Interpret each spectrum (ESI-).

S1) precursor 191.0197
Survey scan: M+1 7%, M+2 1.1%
mz=57.0343, h=86, ion=C3H5O-
mz=61.9881, h=44
mz=67.0186, h=51, ion=C4H3O-
mz=85.0292, h=323, ion=C4H5O2-
mz=87.0084, h=588, ion=C3H3O3-
mz=102.9484, h=68
mz=111.0084, h=1000, ion=C5H3O3-
mz=129.0188, h=39, ion=C5H5O4-
mz=191.0194, h=77, ion=C6H7O7- precursor
Putatively Citric acid (C6H8O7, [M-H]-): O=C(O)CC(O)(CC(=O)O)C(=O)O. RT = 2.2 min CE 35.

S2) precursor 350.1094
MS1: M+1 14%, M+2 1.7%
mz=87.0084, h=1000, ion=C3H3O3-
mz=98.0608, h=147, ion=C5H8NO-
mz=170.0455, h=99, ion=C7H8NO4-
C13H20NO10-; most likely C13H21NO10 as [M-H]-. No structure assigned. Likely class: Organooxygen compounds. RT = 2.2 min CE 35.
Possible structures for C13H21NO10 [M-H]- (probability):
  47% N-Acetyl-9-O-acetylneuraminic acid, CC(=O)NC1C(O)CC(O)(C(=O)O)OC1C(O)C(O)COC(C)=O
  10% 7-O-Acetyl-N-acetylneuraminic acid, CC(=O)NC1C(O)CC(O)(C(=O)O)OC1C(OC(C)=O)C(O)CO
  5% CC(=O)NC(C(O)CC(=O)C(=O)O)C(O)C(O)C(O)COC(C)=O
  4% CC(=O)NC1C(O)CC(O)(C(=O)O)OC1C(O)C(CO)OC(C)=O
  3% CC(=O)NC1C(OC(C)=O)CC(O)(C(=O)O)OC1C(O)C(O)CO
  31% something else

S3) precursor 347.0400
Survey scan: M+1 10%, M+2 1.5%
mz=78.9587, h=1000, ion=O3P- metaphosphate
mz=96.9693, h=329, ion=H2O4P- dihydrogen phosphate
mz=135.0309, h=167, ion=C5H3N4O- from *n1cnc2c(=O)[nH]cnc21
mz=211.0010, h=31, ion=C5H8O7P- from *C1OC(COP(=O)(O)O)C(O)C1O
mz=347.0392, h=147, ion=C10H12N4O8P- precursor
[M-H]-, C10H13N4O8P, O=c1[nH]cnc2c1ncn2C1OC(COP(=O)(O)O)C(O)C1O, Inosine-5'-monophosphate [level 2]. Compound class: Nucleosides, nucleotides, and analogues / Purine nucleotides. RT = 2.2 min CE 35.

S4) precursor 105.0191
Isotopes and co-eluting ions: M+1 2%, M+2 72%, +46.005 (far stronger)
mz=59.0136, h=196, ion=C2H3O2-
mz=72.9929, h=193, ion=C2HO3-
mz=75.0084, h=813, ion=C2H3O3-
mz=83.0794, h=162
mz=85.9404, h=135
mz=98.0104, h=136
mz=105.0191, h=1000, ion=C3H5O4- precursor
Ion formula C3H5O4-; adduct and structure open. Likely class: Organooxygen compounds. RT = 2.2 min CE 35.

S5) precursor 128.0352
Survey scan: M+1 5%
mz=51.8934, h=20
mz=82.0299, h=21, ion=C4H4NO-
mz=84.0453, h=45, ion=C4H6NO-
mz=87.1206, h=18
mz=95.9270, h=25
mz=128.0350, h=1000, ion=C5H6NO3- precursor
Ion formula C5H6NO3-; adduct and structure open. RT = 2.2 min CE 35.

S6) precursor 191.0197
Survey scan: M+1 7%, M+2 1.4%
mz=57.0343, h=103, ion=C3H5O-
mz=58.9587, h=34
mz=61.9881, h=30
mz=67.0186, h=55, ion=C4H3O-
mz=85.0292, h=343, ion=C4H5O2-
mz=87.0085, h=571, ion=C3H3O3-
mz=102.9485, h=85
mz=111.0084, h=1000, ion=C5H3O3-
mz=129.0190, h=43, ion=C5H5O4-
mz=191.0192, h=69, ion=C6H7O7- precursor
Neutral formula C6H8O7 ([M-H]-); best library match Citric acid, SMILES C(=O)(O)CC(O)(CC(=O)O)C(=O)O. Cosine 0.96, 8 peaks. RT = 2.2 min CE 35.

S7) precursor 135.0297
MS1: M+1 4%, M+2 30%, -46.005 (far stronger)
mz=59.0136, h=35
mz=75.0085, h=114, ion=C2H3O3-
mz=89.0241, h=1000, ion=C3H5O3-
mz=92.0251, h=75
mz=135.0303, h=59, ion=C4H7O5- precursor
Ion formula C4H7O5-; adduct and structure open. RT = 2.3 min CE 35.

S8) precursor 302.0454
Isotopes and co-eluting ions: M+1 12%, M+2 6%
mz=57.9754, h=1000, ion=CNS-
mz=151.0259, h=76
Formula C10H13N3O6S ([M-H]-), rings plus double bonds: 6. No structure assigned. RT = 2.3 min CE 35.

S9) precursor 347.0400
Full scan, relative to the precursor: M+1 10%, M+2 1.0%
mz=78.9587, h=1000, ion=O3P- metaphosphate
mz=96.9693, h=371, ion=H2O4P- dihydrogen phosphate
mz=135.0309, h=168, ion=C5H3N4O- from *n1cnc2c(=O)[nH]cnc21
mz=150.9799, h=30, ion=C3H4O5P-
mz=211.0009, h=39, ion=C5H8O7P- from *C1OC(COP(=O)(O)O)C(O)C1O
mz=347.0393, h=178, ion=C10H12N4O8P- precursor
Putatively Inosine-5'-monophosphate (C10H13N4O8P, [M-H]-): OP(=O)(O)OCC1OC(n2cnc3c(=O)[nH]cnc32)C(O)C1O. Class: Nucleosides, nucleotides, and analogues > Purine nucleotides. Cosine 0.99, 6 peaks. RT = 2.3 min CE 35.

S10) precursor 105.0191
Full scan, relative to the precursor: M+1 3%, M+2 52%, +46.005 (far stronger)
mz=59.0136, h=166, ion=C2H3O2-
mz=64.9324, h=104
mz=75.0084, h=572, ion=C2H3O3-
mz=83.0232, h=105
mz=105.0190, h=1000, ion=C3H5O4- precursor
Ion formula C3H5O4-; adduct and structure open. RT = 2.3 min CE 35.

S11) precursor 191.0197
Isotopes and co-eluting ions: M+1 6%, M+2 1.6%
mz=57.0343, h=91, ion=C3H5O-
mz=58.9587, h=55
mz=61.9881, h=61
mz=67.0186, h=69, ion=C4H3O-
mz=85.0292, h=296, ion=C4H5O2-
mz=87.0084, h=627, ion=C3H3O3-
mz=102.9484, h=132
mz=111.0084, h=1000, ion=C5H3O3-
mz=129.0191, h=46, ion=C5H5O4-
mz=191.0193, h=75, ion=C6H7O7- precursor
Citric acid, C6H8O7, [M-H]-, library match (level 2). SMILES O=C(O)CC(O)(CC(=O)O)C(=O)O. (Carboxylic acids and derivatives). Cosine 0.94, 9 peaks. RT = 2.3 min CE 35.

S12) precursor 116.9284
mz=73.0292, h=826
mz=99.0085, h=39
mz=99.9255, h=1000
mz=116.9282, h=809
Unknown. RT = 2.4 min CE 35.

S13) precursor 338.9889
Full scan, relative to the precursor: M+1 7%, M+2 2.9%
mz=78.9587, h=464, ion=O3P-
mz=96.9693, h=1000, ion=H2O4P-
mz=241.0115, h=112, ion=C6H10O8P-
mz=338.9880, h=69, ion=C6H13O12P2- precursor
C6H13O12P2-; most likely C6H14O12P2 as [M-H]-. No structure assigned. Likely class: Organooxygen compounds. RT = 2.4 min CE 35.
Possible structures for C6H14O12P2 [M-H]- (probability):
  30% Fosfructose, O=P(O)(O)OCC1OC(O)(COP(=O)(O)O)C(O)C1O
  14% 1,6-di-O-phosphono-fructose, O=C(COP(=O)(O)O)C(O)C(O)C(O)COP(=O)(O)O
  13% Fructose 2,6-bisphosphate, O=P(O)(O)OCC1OC(CO)(OP(=O)(O)O)C(O)C1O
  43% something else

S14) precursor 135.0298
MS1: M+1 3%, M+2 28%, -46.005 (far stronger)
mz=75.0084, h=105, ion=C2H3O3-
mz=89.0241, h=1000, ion=C3H5O3-
mz=92.0252, h=55
Ion formula C4H7O5-; adduct and structure open. RT = 2.4 min CE 35.

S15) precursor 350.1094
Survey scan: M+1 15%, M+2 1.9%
mz=87.0085, h=1000, ion=C3H3O3-
mz=98.0608, h=144, ion=C5H8NO-
mz=170.0456, h=93, ion=C7H8NO4-
C13H20NO10-; most likely C13H21NO10 as [M-H]-. No structure assigned. Likely class: Organooxygen compounds. RT = 2.4 min CE 35.
Possible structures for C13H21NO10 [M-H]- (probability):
  47% N-Acetyl-9-O-acetylneuraminic acid, CC(=O)NC1C(O)CC(O)(C(=O)O)OC1C(O)C(O)COC(C)=O
  10% 7-O-Acetyl-N-acetylneuraminic acid, CC(=O)NC1C(O)CC(O)(C(=O)O)OC1C(OC(C)=O)C(O)CO
  5% CC(=O)NC(C(O)CC(=O)C(=O)O)C(O)C(O)C(O)COC(C)=O
  4% CC(=O)NC1C(O)CC(O)(C(=O)O)OC1C(O)C(CO)OC(C)=O
  3% CC(=O)NC1C(OC(C)=O)CC(O)(C(=O)O)OC1C(O)C(O)CO
  31% something else

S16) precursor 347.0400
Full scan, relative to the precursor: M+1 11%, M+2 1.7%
mz=78.9587, h=1000, ion=O3P- metaphosphate
mz=96.9693, h=361, ion=H2O4P- dihydrogen phosphate
mz=135.0309, h=185, ion=C5H3N4O- from *n1cnc2c(=O)[nH]cnc21
mz=150.9798, h=31, ion=C3H4O5P-
mz=211.0010, h=37, ion=C5H8O7P- from *C1OC(COP(=O)(O)O)C(O)C1O
mz=347.0393, h=167, ion=C10H12N4O8P- precursor
Inosine-5'-monophosphate, C10H13N4O8P, [M-H]-, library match (level 2). SMILES O=c1[nH]cnc2c1ncn2C1OC(COP(=O)(O)O)C(O)C1O. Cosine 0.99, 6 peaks. RT = 2.4 min CE 35.

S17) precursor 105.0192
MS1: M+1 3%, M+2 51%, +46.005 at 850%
mz=59.0135, h=230, ion=C2H3O2-
mz=73.0406, h=170
mz=75.0085, h=900, ion=C2H3O3-
mz=93.1280, h=184
mz=105.0190, h=1000, ion=C3H5O4- precursor
Ion formula C3H5O4-; adduct and structure open. RT = 2.4 min CE 35.

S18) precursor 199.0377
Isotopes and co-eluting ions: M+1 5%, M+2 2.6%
mz=53.9885, h=60
mz=59.9903, h=66
mz=62.9638, h=1000
mz=65.9411, h=65
mz=78.9587, h=631, ion=O3P-
mz=80.9743, h=567, ion=H2O3P-
mz=96.9693, h=432, ion=H2O4P-
mz=98.9565, h=319
mz=101.0825, h=66
mz=114.9513, h=559
mz=125.0010, h=94, ion=C2H6O4P-
mz=142.9463, h=216
mz=193.1650, h=70
mz=199.0376, h=283, ion=C5H12O6P- precursor
C5H12O6P-; most likely C5H13O6P as [M-H]-. No structure assigned. RT = 2.4 min CE 35.
Possible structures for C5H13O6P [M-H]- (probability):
  10% [(2R,3S)-2,3,4-trihydroxypentyl] dihydrogen phosphite, CC(O)C(O)C(O)COP(O)O
  4% OCC(CO)(CO)COP(O)O
  86% something else

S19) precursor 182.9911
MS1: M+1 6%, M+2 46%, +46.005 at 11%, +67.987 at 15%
mz=52.9532, h=56
mz=61.9425, h=62
mz=70.0525, h=69
mz=71.0135, h=910, ion=C3H3O2-
mz=114.9339, h=72
mz=115.0033, h=1000, ion=C4H3O4-
mz=166.8503, h=70
Ion formula C5H4NaO6-; adduct and structure open. This ion alone may not settle the call. RT = 2.4 min CE 35.

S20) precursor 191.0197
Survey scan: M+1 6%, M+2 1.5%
mz=57.0343, h=104, ion=C3H5O-
mz=58.9586, h=92
mz=61.9882, h=42
mz=67.0187, h=68, ion=C4H3O-
mz=85.0292, h=330, ion=C4H5O2-
mz=87.0084, h=541, ion=C3H3O3-
mz=102.9484, h=185
mz=111.0084, h=1000, ion=C5H3O3-
mz=129.0191, h=50, ion=C5H5O4-
mz=191.0196, h=72, ion=C6H7O7- precursor
[M-H]- of Citric acid (C6H8O7); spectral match. O=C(O)CC(O)(CC(=O)O)C(=O)O. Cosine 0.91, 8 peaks. RT = 2.4 min CE 35.

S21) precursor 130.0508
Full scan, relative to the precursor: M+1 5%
mz=61.9880, h=447
mz=88.0401, h=1000, ion=C3H6NO2-
mz=130.0507, h=50, ion=C5H8NO3- precursor
Ion formula C5H8NO3-; adduct and structure open. RT = 2.4 min CE 35.

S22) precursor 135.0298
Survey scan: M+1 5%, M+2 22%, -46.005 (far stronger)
mz=75.0084, h=105, ion=C2H3O3-
mz=89.0241, h=1000, ion=C3H5O3-
mz=92.0252, h=39
mz=135.0302, h=32, ion=C4H7O5- precursor
Ion formula C4H7O5-; adduct and structure open. RT = 2.5 min CE 35.

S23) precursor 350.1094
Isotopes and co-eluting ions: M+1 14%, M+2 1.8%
mz=87.0085, h=1000, ion=C3H3O3-
mz=98.0608, h=152, ion=C5H8NO-
mz=170.0455, h=98, ion=C7H8NO4-
C13H20NO10-; most likely C13H21NO10 as [M-H]-. No structure assigned. Likely class: Organooxygen compounds. RT = 2.5 min CE 35.
Possible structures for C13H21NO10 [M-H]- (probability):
  47% N-Acetyl-9-O-acetylneuraminic acid, CC(=O)NC1C(O)CC(O)(C(=O)O)OC1C(O)C(O)COC(C)=O
  10% 7-O-Acetyl-N-acetylneuraminic acid, CC(=O)NC1C(O)CC(O)(C(=O)O)OC1C(OC(C)=O)C(O)CO
  5% CC(=O)NC(C(O)CC(=O)C(=O)O)C(O)C(O)C(O)COC(C)=O
  4% CC(=O)NC1C(O)CC(O)(C(=O)O)OC1C(O)C(CO)OC(C)=O
  3% CC(=O)NC1C(OC(C)=O)CC(O)(C(=O)O)OC1C(O)C(O)CO
  31% something else

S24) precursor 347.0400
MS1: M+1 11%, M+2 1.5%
mz=78.9587, h=1000, ion=O3P- metaphosphate
mz=96.9693, h=362, ion=H2O4P- dihydrogen phosphate
mz=135.0309, h=168, ion=C5H3N4O- from *n1cnc2c(=O)[nH]cnc21
mz=150.9798, h=32, ion=C3H4O5P-
mz=211.0010, h=40, ion=C5H8O7P- from *C1OC(COP(=O)(O)O)C(O)C1O
mz=347.0395, h=188, ion=C10H12N4O8P- precursor
Level 2: Inosine-5'-monophosphate | C10H13N4O8P | [M-H]- | O=c1[nH]cnc2c1ncn2C1OC(COP(=O)(O)O)C(O)C1O. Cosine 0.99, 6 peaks. RT = 2.5 min CE 35.

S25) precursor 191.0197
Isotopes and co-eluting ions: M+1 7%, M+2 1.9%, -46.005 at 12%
mz=56.9431, h=41
mz=57.0343, h=85, ion=C3H5O-
mz=58.9587, h=96
mz=61.9882, h=39
mz=67.0186, h=77, ion=C4H3O-
mz=85.0292, h=366, ion=C4H5O2-
mz=87.0084, h=581, ion=C3H3O3-
mz=102.9485, h=216
mz=111.0084, h=1000, ion=C5H3O3-
mz=191.0197, h=76, ion=C6H7O7- precursor
Putatively Citric acid (C6H8O7, [M-H]-): O=C(O)CC(O)(CC(=O)O)C(=O)O. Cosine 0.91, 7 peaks. RT = 2.5 min CE 35.

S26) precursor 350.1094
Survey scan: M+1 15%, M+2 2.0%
mz=87.0085, h=1000, ion=C3H3O3-
mz=98.0608, h=136, ion=C5H8NO-
mz=170.0456, h=94, ion=C7H8NO4-
C13H20NO10-; most likely C13H21NO10 as [M-H]-. No structure assigned. Likely class: Organooxygen compounds. RT = 2.6 min CE 35.
Possible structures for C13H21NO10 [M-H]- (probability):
  47% N-Acetyl-9-O-acetylneuraminic acid, CC(=O)NC1C(O)CC(O)(C(=O)O)OC1C(O)C(O)COC(C)=O
  10% 7-O-Acetyl-N-acetylneuraminic acid, CC(=O)NC1C(O)CC(O)(C(=O)O)OC1C(OC(C)=O)C(O)CO
  5% CC(=O)NC(C(O)CC(=O)C(=O)O)C(O)C(O)C(O)COC(C)=O
  4% CC(=O)NC1C(O)CC(O)(C(=O)O)OC1C(O)C(CO)OC(C)=O
  3% CC(=O)NC1C(OC(C)=O)CC(O)(C(=O)O)OC1C(O)C(O)CO
  31% something else

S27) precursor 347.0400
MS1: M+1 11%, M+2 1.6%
mz=78.9588, h=1000, ion=O3P- metaphosphate
mz=92.0251, h=32, ion=C4H2N3-
mz=96.9693, h=383, ion=H2O4P- dihydrogen phosphate
mz=135.0309, h=194, ion=C5H3N4O- from *n1cnc2c(=O)[nH]cnc21
mz=150.9798, h=33, ion=C3H4O5P-
mz=211.0011, h=46, ion=C5H8O7P- from *C1OC(COP(=O)(O)O)C(O)C1O
mz=347.0395, h=198, ion=C10H12N4O8P- precursor
[M-H]- of Inosine-5'-monophosphate (C10H13N4O8P); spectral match. C(OP(=O)(O)O)C1OC(n2cnc3c(=O)[nH]cnc32)C(O)C1O. (Purine nucleotides). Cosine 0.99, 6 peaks. RT = 2.6 min CE 35.

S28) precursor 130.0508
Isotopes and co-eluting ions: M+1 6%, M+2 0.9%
mz=61.9881, h=409
mz=88.0401, h=1000, ion=C3H6NO2-
mz=130.0502, h=37, ion=C5H8NO3- precursor
Ion formula C5H8NO3-; adduct and structure open. RT = 2.6 min CE 35.

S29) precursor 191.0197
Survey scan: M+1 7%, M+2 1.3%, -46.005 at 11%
mz=56.9431, h=41
mz=57.0343, h=119, ion=C3H5O-
mz=58.9587, h=135
mz=61.9879, h=30
mz=67.0188, h=53, ion=C4H3O-
mz=75.0085, h=35
mz=85.0292, h=360, ion=C4H5O2-
mz=87.0084, h=619, ion=C3H3O3-
mz=100.9329, h=63
mz=102.9485, h=280
mz=111.0084, h=1000, ion=C5H3O3-
mz=129.0189, h=37, ion=C5H5O4-
mz=191.0192, h=45, ion=C6H7O7- precursor
Neutral formula C6H8O7 ([M-H]-); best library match Citric acid, SMILES O=C(O)CC(O)(CC(=O)O)C(=O)O. Belongs to Carboxylic acids and derivatives. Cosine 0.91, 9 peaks. RT = 2.6 min CE 35.

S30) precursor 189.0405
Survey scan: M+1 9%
mz=68.9980, h=113, ion=C3HO2-
mz=74.8922, h=98
mz=86.0006, h=110
mz=99.0086, h=476, ion=C4H3O3-
mz=100.9331, h=99
mz=101.0048, h=250
mz=113.9957, h=139, ion=C4H2O4-•
mz=129.0190, h=1000, ion=C5H5O4-
mz=171.9554, h=101
mz=174.0168, h=146, ion=C6H6O6-•
Ion formula C7H9O6-; adduct and structure open. RT = 2.6 min CE 35.

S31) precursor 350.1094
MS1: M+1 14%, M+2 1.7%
mz=87.0085, h=1000, ion=C3H3O3-
mz=98.0608, h=146, ion=C5H8NO-
mz=170.0455, h=101, ion=C7H8NO4-
C13H20NO10-; most likely C13H21NO10 as [M-H]-. No structure assigned. Likely class: Organooxygen compounds. RT = 2.7 min CE 35.
Possible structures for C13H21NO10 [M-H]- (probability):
  47% N-Acetyl-9-O-acetylneuraminic acid, CC(=O)NC1C(O)CC(O)(C(=O)O)OC1C(O)C(O)COC(C)=O
  10% 7-O-Acetyl-N-acetylneuraminic acid, CC(=O)NC1C(O)CC(O)(C(=O)O)OC1C(OC(C)=O)C(O)CO
  5% CC(=O)NC(C(O)CC(=O)C(=O)O)C(O)C(O)C(O)COC(C)=O
  4% CC(=O)NC1C(O)CC(O)(C(=O)O)OC1C(O)C(CO)OC(C)=O
  3% CC(=O)NC1C(OC(C)=O)CC(O)(C(=O)O)OC1C(O)C(O)CO
  31% something else

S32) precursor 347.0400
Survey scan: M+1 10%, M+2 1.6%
mz=78.9587, h=1000, ion=O3P- metaphosphate
mz=92.0250, h=33, ion=C4H2N3-
mz=96.9693, h=360, ion=H2O4P- dihydrogen phosphate
mz=135.0309, h=191, ion=C5H3N4O- from *n1cnc2c(=O)[nH]cnc21
mz=150.9797, h=34, ion=C3H4O5P-
mz=211.0009, h=42, ion=C5H8O7P- from *C1OC(COP(=O)(O)O)C(O)C1O
mz=347.0394, h=191, ion=C10H12N4O8P- precursor
Inosine-5'-monophosphate, C10H13N4O8P, [M-H]-, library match (level 2). SMILES O=c1[nH]cnc2c1ncn2C1OC(COP(=O)(O)O)C(O)C1O. (Nucleosides, nucleotides, and analogues / Purine nucleotides). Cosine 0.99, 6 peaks. RT = 2.7 min CE 35.

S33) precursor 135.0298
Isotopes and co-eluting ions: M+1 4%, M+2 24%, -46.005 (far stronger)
mz=75.0084, h=114, ion=C2H3O3-
mz=89.0241, h=1000, ion=C3H5O3-
mz=92.0252, h=35
mz=135.0299, h=34, ion=C4H7O5- precursor
Ion formula C4H7O5-; adduct and structure open. RT = 2.7 min CE 35.

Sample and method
Sample origin: Homo sapiens
MS platform: Thermo Fusion Tribrid Orbitrap
Preparation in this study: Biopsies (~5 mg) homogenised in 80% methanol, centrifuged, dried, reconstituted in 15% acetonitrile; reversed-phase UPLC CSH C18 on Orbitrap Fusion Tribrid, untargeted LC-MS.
Treatment: before FMT-AID
Clinical group: ulcerative colitis
Material: colon biopsy
Sample: sample source: Biopsy; factor: Pre-FMT
Study: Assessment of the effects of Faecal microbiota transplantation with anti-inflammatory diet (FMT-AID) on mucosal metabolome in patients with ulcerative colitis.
